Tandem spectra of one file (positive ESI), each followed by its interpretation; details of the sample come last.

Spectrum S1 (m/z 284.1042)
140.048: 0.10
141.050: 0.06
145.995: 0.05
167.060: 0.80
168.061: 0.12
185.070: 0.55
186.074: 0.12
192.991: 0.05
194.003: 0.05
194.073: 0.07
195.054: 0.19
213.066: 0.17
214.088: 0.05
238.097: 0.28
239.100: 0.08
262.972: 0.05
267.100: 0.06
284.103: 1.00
Ion C15H14N3O3+, likely [M+H]+ of C15H13N3O3; structure open. Likely class: Indoles and derivatives. (p = 0.95). It comes off at 6.4 min.
Annotated peaks: 140.048 C10H6N+ (loss of C5H8N2O3); 167.060 C11H7N2+ (loss of C4H7NO3); 185.070 C11H9N2O+ (loss of C4H5NO2); 195.054 C12H7N2O+ (loss of C3H7NO2); 213.066 C12H9N2O2+ (loss of C3H5NO); 214.088 C13H12NO2+ (loss of C2H2N2O); 238.097 C14H12N3O+ (loss of CH2O2); 284.103 C15H14N3O3+ precursor
Structure candidates for C15H13N3O3 [M+H]+, most likely first: 2-(9H-pyrido[3,4-b]indole-3-carbonylamino)propanoic acid, CC(NC(=O)c1cc2c(cn1)[nH]c1ccccc12)C(=O)O, p=0.51; CC(NC(=O)c1nccc2c1[nH]c1ccccc12)C(=O)O (in silico), p=0.08; not listed, p=0.41

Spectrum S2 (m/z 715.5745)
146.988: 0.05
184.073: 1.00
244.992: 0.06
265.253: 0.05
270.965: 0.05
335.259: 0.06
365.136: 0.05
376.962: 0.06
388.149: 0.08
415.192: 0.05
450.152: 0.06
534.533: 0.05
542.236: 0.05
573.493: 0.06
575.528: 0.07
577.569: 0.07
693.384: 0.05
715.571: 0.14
SM 35:2;O2, C40H79N2O6P, [M+H]+; sphingomyelin by its class-specific fragments. It comes off at 11.8 min.
Annotated peaks: 184.073 C5H15NO4P+; 265.253 C18H33O+; 577.569 C37H73N2O2+ (loss of C3H7O4P); 715.571 C40H80N2O6P+ precursor

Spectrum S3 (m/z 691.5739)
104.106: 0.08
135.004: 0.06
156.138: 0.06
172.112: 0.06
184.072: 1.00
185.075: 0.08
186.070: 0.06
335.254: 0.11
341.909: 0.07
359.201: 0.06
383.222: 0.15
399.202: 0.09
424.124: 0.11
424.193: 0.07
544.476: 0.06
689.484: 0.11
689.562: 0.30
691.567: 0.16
sphingomyelin; SM 33:0;O2; C38H79N2O6P; [M+H]+. It comes off at 12.2 min.
Annotated peaks: 104.106 C5H14NO+; 156.138 C9H18NO+; 172.112 C12H14N+; 184.072 C5H15NO4P+; 691.567 C38H80N2O6P+ precursor

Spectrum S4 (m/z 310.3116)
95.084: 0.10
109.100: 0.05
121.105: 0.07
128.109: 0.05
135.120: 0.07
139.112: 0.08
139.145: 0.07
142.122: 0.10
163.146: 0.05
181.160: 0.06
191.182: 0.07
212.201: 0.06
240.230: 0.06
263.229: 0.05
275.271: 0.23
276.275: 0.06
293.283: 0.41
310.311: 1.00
Best ion formula, uncertain: C20H40NO+. (p = 0.83). It comes off at 12.6 min.
Annotated peaks: 95.084 C7H11+; 109.100 C8H13+; 128.109 C7H14NO+ (loss of C13H26); 139.112 C9H15O+ (loss of C11H25N); 142.122 C8H16NO+ (loss of C12H24); 163.146 C12H19+ (loss of C8H21NO); 181.160 C12H21O+ (loss of C8H19N); 212.201 C13H26NO+ (loss of C7H14); 240.230 C15H30NO+ (loss of C5H10); 275.271 C20H35+ (loss of H2O + NH3); 293.283 C20H37O+ (loss of NH3); 310.311 C20H40NO+ precursor

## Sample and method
Source given for the study: mixed oral bacterial isolates
Acquired on: maXis
Material: biofilm extract
Project: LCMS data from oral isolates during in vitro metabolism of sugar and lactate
Keywords: oral bacteria
